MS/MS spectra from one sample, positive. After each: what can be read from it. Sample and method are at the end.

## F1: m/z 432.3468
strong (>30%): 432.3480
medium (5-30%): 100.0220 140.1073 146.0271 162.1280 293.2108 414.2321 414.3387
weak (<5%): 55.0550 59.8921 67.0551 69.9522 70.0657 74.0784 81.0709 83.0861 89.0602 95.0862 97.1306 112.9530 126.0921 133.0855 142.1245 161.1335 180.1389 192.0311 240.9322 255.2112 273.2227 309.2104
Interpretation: Likely formula C27H45NO3 ([M+H]+, ion C27H46NO3+). Class: Steroids and steroid derivatives. RT 3.8 min.
Candidates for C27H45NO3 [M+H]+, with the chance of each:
CC1CNC2C(C)C3C(CC4C5CCC6CC(O)CCC6(C)C5CCC43C)OC2(O)C1: 0.06
Peimine, CC1CCC2N(C1)CC1C3CC4C(CC(O)C5CC(O)CCC54C)C3CCC1C2(C)O: 0.06
something else: 0.88
Assigned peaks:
55.0550 C4H7+
67.0551 C5H7+
70.0657 C4H8N+
81.0709 C6H9+
83.0861 C6H11+
95.0862 C7H11+
126.0921 C7H12NO+
140.1073 C8H14NO+
161.1335 C12H17+
162.1280 C11H16N+
180.1389 C11H18NO+
255.2112 C19H27+
273.2227 C19H29O+
293.2108 C18H29O3+
414.3387 C27H44NO2+ (loss of H2O)
432.3480 C27H46NO3+ (precursor)

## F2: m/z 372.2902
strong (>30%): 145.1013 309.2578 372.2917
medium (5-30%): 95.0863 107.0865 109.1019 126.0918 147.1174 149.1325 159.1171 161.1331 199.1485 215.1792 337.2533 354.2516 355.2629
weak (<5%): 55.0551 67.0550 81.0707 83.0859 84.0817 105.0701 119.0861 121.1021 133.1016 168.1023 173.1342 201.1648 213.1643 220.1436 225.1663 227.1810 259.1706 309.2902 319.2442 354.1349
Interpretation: Ion formula C24H38NO2+; adduct and structure open. Class: Steroids and steroid derivatives. RT 3.7 min.
Assigned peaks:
55.0551 C4H7+
81.0707 C6H9+
83.0859 C6H11+
84.0817 C5H10N+
95.0863 C7H11+
105.0701 C8H9+
107.0865 C8H11+
109.1019 C8H13+
119.0861 C9H11+
121.1021 C9H13+
126.0918 C7H12NO+
133.1016 C10H13+
145.1013 C11H13+
147.1174 C11H15+
149.1325 C11H17+
159.1171 C12H15+
161.1331 C12H17+
168.1023 C9H14NO2+
199.1485 C15H19+
201.1648 C15H21+
213.1643 C16H21+
215.1792 C16H23+
259.1706 C17H23O2+
309.2578 C23H33+ (loss of CH5NO2)
337.2533 C24H33O+ (loss of H2O + NH3)
355.2629 C24H35O2+ (loss of NH3)
372.2917 C24H38NO2+ (precursor)

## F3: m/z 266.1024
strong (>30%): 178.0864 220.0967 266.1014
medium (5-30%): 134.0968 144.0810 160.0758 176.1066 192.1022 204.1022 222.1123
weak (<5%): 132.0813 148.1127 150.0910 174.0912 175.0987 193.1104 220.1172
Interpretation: Ion formula C13H16NO5+; adduct and structure open. RT 3.8 min.
Assigned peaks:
134.0968 C9H12N+
144.0810 C10H10N+
160.0758 C10H10NO+
174.0912 C11H12NO+ (loss of C2H4O4)
176.1066 C11H14NO+ (loss of C2H2O4)
178.0864 C10H12NO2+ (loss of C3H4O3)
192.1022 C11H14NO2+ (loss of C2H2O3)
204.1022 C12H14NO2+ (loss of CH2O3)
220.0967 C12H14NO3+ (loss of CH2O2)
222.1123 C12H16NO3+ (loss of CO2)
266.1014 C13H16NO5+ (precursor)

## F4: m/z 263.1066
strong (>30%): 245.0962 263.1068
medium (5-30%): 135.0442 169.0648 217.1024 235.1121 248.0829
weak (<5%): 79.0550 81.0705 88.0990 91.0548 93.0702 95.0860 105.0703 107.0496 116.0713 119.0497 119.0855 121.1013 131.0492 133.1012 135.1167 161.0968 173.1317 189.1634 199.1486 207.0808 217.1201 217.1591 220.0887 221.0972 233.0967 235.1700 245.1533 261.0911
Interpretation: Ion formula C18H15O2+; adduct and structure open. RT 3.7 min.
Assigned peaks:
79.0550 C6H7+
81.0705 C6H9+
91.0548 C7H7+
93.0702 C7H9+
107.0496 C7H7O+
119.0497 C8H7O+
131.0492 C9H7O+
135.0442 C8H7O2+
169.0648 C12H9O+ (loss of C6H6O)
207.0808 C15H11O+ (loss of C3H4O)
217.1024 C17H13+ (loss of CH2O2)
233.0967 C17H13O+ (loss of CH2O)
235.1121 C17H15O+ (loss of CO)
245.0962 C18H13O+ (loss of H2O)
248.0829 C17H12O2+•
263.1068 C18H15O2+ (precursor)

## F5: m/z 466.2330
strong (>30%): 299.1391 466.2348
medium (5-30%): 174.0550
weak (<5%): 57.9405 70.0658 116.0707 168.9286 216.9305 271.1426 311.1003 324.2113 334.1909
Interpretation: Ion formula C26H32N3O5+; adduct and structure open. RT 3.8 min.
Assigned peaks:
70.0658 C4H8N+
116.0707 C5H10NO2+
174.0550 C10H8NO2+
299.1391 C17H19N2O3+
334.1909 C21H24N3O+
466.2348 C26H32N3O5+ (precursor)

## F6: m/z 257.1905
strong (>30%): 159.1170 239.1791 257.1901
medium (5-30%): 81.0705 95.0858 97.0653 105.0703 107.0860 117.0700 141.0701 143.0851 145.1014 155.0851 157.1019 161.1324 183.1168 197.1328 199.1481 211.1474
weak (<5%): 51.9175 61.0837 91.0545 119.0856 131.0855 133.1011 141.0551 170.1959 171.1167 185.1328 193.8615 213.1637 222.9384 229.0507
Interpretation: Ion formula C18H25O+; adduct and structure open. RT 3.5 min.
Assigned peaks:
81.0705 C6H9+
91.0545 C7H7+
95.0858 C7H11+
97.0653 C6H9O+
105.0703 C8H9+
107.0860 C8H11+
117.0700 C9H9+
119.0856 C9H11+
131.0855 C10H11+
133.1011 C10H13+
141.0701 C11H9+
143.0851 C11H11+
145.1014 C11H13+
155.0851 C12H11+
157.1019 C12H13+
159.1170 C12H15+ (loss of C6H10O)
161.1324 C12H17+ (loss of C6H8O)
171.1167 C13H15+ (loss of C5H10O)
183.1168 C14H15+ (loss of C4H10O)
185.1328 C14H17+ (loss of C4H8O)
197.1328 C15H17+ (loss of C3H8O)
199.1481 C15H19+ (loss of C3H6O)
213.1637 C16H21+ (loss of C2H4O)
239.1791 C18H23+ (loss of H2O)
257.1901 C18H25O+ (precursor)

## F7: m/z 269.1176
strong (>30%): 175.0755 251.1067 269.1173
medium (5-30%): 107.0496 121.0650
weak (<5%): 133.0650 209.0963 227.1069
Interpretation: Ion formula C17H17O3+; adduct and structure open. RT 3.6 min.
Candidates, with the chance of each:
Diphenolic acid, CC(CCC(=O)O)(c1ccc(O)cc1)c1ccc(O)cc1 as [M+H-H2O]+: 0.29
CC(=O)C(=Cc1ccc(O)cc1)Cc1ccc(O)cc1 as [M+H]+: 0.06
something else: 0.65
Assigned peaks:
107.0496 C7H7O+
121.0650 C8H9O+
175.0755 C11H11O2+ (loss of C6H6O)
251.1067 C17H15O2+ (loss of H2O)
269.1173 C17H17O3+ (precursor)

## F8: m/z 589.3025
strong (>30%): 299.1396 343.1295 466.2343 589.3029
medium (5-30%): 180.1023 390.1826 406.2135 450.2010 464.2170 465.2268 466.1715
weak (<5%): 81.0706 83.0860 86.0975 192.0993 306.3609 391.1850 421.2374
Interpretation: Likely formula C33H40N4O6 ([M+H]+, ion C33H41N4O6+). Class: Tetrapyrroles and derivatives. RT 3.7 min.
Candidates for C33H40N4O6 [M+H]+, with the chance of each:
CC=C1C(=CC2=NC(=Cc3[nH]c(CC4NC(=O)C(CC)=C4C)c(C)c3CCC(=O)O)C(CCC(=O)O)=C2C)NC(=O)C1C (in silico): 0.12
something else: 0.88
Assigned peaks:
83.0860 C6H11+
86.0975 C5H12N+
180.1023 C10H14NO2+
299.1396 C17H19N2O3+
343.1295 C18H19N2O5+
390.1826 C23H24N3O3+
406.2135 C24H28N3O3+
421.2374 C27H33O4+
466.2343 C26H32N3O5+
589.3029 C33H41N4O6+ (precursor)

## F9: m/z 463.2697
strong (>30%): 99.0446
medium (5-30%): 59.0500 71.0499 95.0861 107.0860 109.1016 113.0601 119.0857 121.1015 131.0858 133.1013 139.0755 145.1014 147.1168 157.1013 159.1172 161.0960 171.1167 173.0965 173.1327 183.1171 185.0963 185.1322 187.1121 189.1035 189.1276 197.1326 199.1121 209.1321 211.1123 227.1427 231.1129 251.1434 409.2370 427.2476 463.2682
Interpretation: Ion formula C26H39O7+; adduct and structure open. RT 3.6 min.
Assigned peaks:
59.0500 C3H7O+
71.0499 C4H7O+
95.0861 C7H11+
99.0446 C5H7O2+
107.0860 C8H11+
109.1016 C8H13+
113.0601 C6H9O2+
119.0857 C9H11+
121.1015 C9H13+
131.0858 C10H11+
133.1013 C10H13+
139.0755 C8H11O2+
145.1014 C11H13+
147.1168 C11H15+
157.1013 C12H13+
159.1172 C12H15+
161.0960 C11H13O+
171.1167 C13H15+
173.0965 C12H13O+
173.1327 C13H17+
183.1171 C14H15+
185.0963 C13H13O+
185.1322 C14H17+
187.1121 C13H15O+
189.1276 C13H17O+
197.1326 C15H17+
199.1121 C14H15O+
209.1321 C16H17+
211.1123 C15H15O+
227.1427 C16H19O+
251.1434 C18H19O+
409.2370 C26H33O4+ (loss of 3 H2O)
427.2476 C26H35O5+ (loss of 2 H2O)
463.2682 C26H39O7+ (precursor)

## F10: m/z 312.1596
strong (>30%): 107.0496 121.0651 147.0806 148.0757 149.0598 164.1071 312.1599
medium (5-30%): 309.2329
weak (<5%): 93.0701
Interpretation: Ion formula C19H22NO3+; adduct and structure open. RT 3.9 min.
Assigned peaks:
107.0496 C7H7O+
121.0651 C8H9O+
147.0806 C10H11O+
148.0757 C9H10NO+
149.0598 C9H9O2+
164.1071 C10H14NO+
312.1599 C19H22NO3+ (precursor)

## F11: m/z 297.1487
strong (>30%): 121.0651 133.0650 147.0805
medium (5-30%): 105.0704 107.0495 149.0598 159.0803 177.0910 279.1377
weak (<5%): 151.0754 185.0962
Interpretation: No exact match. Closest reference: Enterodiol, OCC(Cc1cccc(O)c1)C(CO)Cc1cccc(O)c1 ([M+H-H2O]+ 285.1485), shifted by +12.0000 (+C). 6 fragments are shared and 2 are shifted. Ion formula C19H21O3+. The scaffold is a hypothesis. RT 3.6 min.
Assigned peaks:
105.0704 C8H9+
107.0495 C7H7O+
121.0651 C8H9O+
133.0650 C9H9O+
147.0805 C10H11O+
159.0803 C11H11O+
185.0962 C13H13O+
279.1377 C19H19O2+ (loss of H2O)

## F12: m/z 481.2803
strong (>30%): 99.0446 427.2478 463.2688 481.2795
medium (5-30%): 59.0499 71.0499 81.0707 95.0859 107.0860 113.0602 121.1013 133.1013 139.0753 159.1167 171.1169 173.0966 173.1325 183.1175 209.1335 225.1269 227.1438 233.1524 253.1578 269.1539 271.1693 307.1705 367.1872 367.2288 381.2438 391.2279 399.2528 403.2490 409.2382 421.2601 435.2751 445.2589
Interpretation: Best ion formula, uncertain: C26H41O8+. RT 3.6 min.
Assigned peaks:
59.0499 C3H7O+
71.0499 C4H7O+
81.0707 C6H9+
95.0859 C7H11+
99.0446 C5H7O2+
107.0860 C8H11+
113.0602 C6H9O2+
121.1013 C9H13+
133.1013 C10H13+
139.0753 C8H11O2+
159.1167 C12H15+
171.1169 C13H15+
173.0966 C12H13O+
173.1325 C13H17+
183.1175 C14H15+
209.1335 C16H17+
227.1438 C16H19O+
271.1693 C18H23O2+
367.2288 C24H31O3+
381.2438 C25H33O3+
391.2279 C26H31O3+ (loss of H10O5)
399.2528 C25H35O4+ (loss of CH6O4)
403.2490 C24H35O5+ (loss of C2H6O3)
409.2382 C26H33O4+ (loss of H8O4)
421.2601 C24H37O6+ (loss of C2H4O2)
427.2478 C26H35O5+ (loss of 3 H2O)
435.2751 C25H39O6+ (loss of CH2O2)
445.2589 C26H37O6+ (loss of 2 H2O)
463.2688 C26H39O7+ (loss of H2O)
481.2795 C26H41O8+ (precursor)

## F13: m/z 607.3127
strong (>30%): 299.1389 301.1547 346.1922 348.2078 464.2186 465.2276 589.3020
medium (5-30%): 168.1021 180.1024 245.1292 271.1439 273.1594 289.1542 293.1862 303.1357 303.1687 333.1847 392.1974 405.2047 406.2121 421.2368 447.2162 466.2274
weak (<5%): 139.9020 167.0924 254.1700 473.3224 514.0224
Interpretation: Likely formula C33H42N4O7 ([M+H]+, ion C33H43N4O7+). Class: Tetrapyrroles and derivatives. RT 3.8 min.
Assigned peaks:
168.1021 C9H14NO2+
180.1024 C10H14NO2+
245.1292 C14H17N2O2+
271.1439 C16H19N2O2+
273.1594 C16H21N2O2+
289.1542 C16H21N2O3+
293.1862 C16H25N2O3+
299.1389 C17H19N2O3+
301.1547 C17H21N2O3+
303.1357 C16H19N2O4+
333.1847 C23H25O2+
346.1922 C22H24N3O+
348.2078 C22H26N3O+
392.1974 C23H26N3O3+
405.2047 C24H27N3O3+•
406.2121 C24H28N3O3+
464.2186 C26H30N3O5+
465.2276 C28H33O6+
589.3020 C33H41N4O6+ (loss of H2O)

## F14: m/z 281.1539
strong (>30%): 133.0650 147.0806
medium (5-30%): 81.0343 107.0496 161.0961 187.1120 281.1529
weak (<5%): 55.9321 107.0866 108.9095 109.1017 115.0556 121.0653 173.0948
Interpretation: Ion formula C19H21O2+; adduct and structure open. RT 3.5 min.
Assigned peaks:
81.0343 C5H5O+
107.0496 C7H7O+
133.0650 C9H9O+
147.0806 C10H11O+
161.0961 C11H13O+
187.1120 C13H15O+ (loss of C6H6O)
281.1529 C19H21O2+ (precursor)

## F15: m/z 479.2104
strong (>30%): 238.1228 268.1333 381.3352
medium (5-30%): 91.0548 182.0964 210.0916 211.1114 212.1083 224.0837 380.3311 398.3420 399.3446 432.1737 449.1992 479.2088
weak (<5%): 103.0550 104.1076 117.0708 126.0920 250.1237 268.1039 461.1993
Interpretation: Likely formula C28H31ClN2O3 ([M+H]+, ion C28H32ClN2O3+). Class: Benzene and substituted derivatives. RT 3.7 min.
Assigned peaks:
91.0548 C7H7+
103.0550 C8H7+
117.0708 C9H9+
182.0964 C13H12N+
210.0916 C14H12NO+
211.1114 C15H15O+
212.1083 C14H14NO+
224.0837 C12H15ClNO+
238.1228 C16H16NO+
268.1333 C17H18NO2+
432.1737 C27H27ClNO2+ (loss of CH5NO)
449.1992 C27H30ClN2O2+ (loss of CH2O)
479.2088 C28H32ClN2O3+ (precursor)

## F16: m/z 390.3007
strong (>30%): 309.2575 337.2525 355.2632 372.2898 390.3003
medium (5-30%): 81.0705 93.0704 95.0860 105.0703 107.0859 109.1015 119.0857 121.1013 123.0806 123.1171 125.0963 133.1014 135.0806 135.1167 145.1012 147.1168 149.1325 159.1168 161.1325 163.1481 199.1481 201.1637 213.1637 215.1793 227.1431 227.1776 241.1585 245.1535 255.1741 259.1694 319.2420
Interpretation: Ion formula C24H40NO3+; adduct and structure open. Class: Steroids and steroid derivatives. RT 3.7 min.
Assigned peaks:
81.0705 C6H9+
93.0704 C7H9+
95.0860 C7H11+
105.0703 C8H9+
107.0859 C8H11+
109.1015 C8H13+
119.0857 C9H11+
121.1013 C9H13+
123.0806 C8H11O+
123.1171 C9H15+
125.0963 C8H13O+
133.1014 C10H13+
135.0806 C9H11O+
135.1167 C10H15+
145.1012 C11H13+
147.1168 C11H15+
149.1325 C11H17+
159.1168 C12H15+
161.1325 C12H17+
163.1481 C12H19+
199.1481 C15H19+
201.1637 C15H21+
213.1637 C16H21+
215.1793 C16H23+
245.1535 C16H21O2+
259.1694 C17H23O2+
309.2575 C23H33+ (loss of CH7NO3)
319.2420 C24H31+ (loss of H9NO3)
337.2525 C24H33O+ (loss of 2 H2O + NH3)
355.2632 C24H35O2+ (loss of H2O + NH3)
372.2898 C24H38NO2+ (loss of H2O)
390.3003 C24H40NO3+ (precursor)

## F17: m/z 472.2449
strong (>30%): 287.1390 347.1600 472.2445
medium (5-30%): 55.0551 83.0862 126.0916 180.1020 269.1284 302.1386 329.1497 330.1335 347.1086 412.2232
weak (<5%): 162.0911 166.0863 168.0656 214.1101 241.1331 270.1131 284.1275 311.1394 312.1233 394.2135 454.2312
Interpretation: Likely formula C25H33N3O6 ([M+H]+, ion C25H34N3O6+). Class: Tetrapyrroles and derivatives. RT 3.6 min.
Assigned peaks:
55.0551 C4H7+
83.0862 C6H11+
126.0916 C7H12NO+
166.0863 C9H12NO2+
180.1020 C10H14NO2+
241.1331 C15H17N2O+
269.1284 C16H17N2O2+
270.1131 C16H16NO3+
287.1390 C16H19N2O3+
302.1386 C17H20NO4+
311.1394 C18H19N2O3+
312.1233 C18H18NO4+
329.1497 C18H21N2O4+
330.1335 C18H20NO5+
347.1600 C18H23N2O5+
394.2135 C23H28N3O3+ (loss of C2H6O3)
412.2232 C23H30N3O4+ (loss of C2H4O2)
472.2445 C25H34N3O6+ (precursor)

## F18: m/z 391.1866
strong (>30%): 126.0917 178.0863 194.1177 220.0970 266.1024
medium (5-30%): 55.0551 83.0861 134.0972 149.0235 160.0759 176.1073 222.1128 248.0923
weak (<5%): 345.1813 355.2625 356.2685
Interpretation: Best ion formula, uncertain: C20H27N2O6+. RT 3.8 min.
Assigned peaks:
55.0551 C4H7+
83.0861 C6H11+
126.0917 C7H12NO+
134.0972 C9H12N+
149.0235 C8H5O3+
160.0759 C10H10NO+
176.1073 C11H14NO+
178.0863 C10H12NO2+
194.1177 C11H16NO2+
220.0970 C12H14NO3+
222.1128 C12H16NO3+
248.0923 C13H14NO4+
266.1024 C13H16NO5+

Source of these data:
Sample origin: Homo sapiens
Instrument: Q Exactive
This injection: time: visit T2; material: feces; extract: methanol-water (1:1); method: C18 reverse phase, ESI positive, Q Exactive; treatment: anti-inflammatory diet; clinical group: rheumatoid arthritis
Dataset: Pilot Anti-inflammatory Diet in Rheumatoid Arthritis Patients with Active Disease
Tags: rheumatoid arthritis, diet
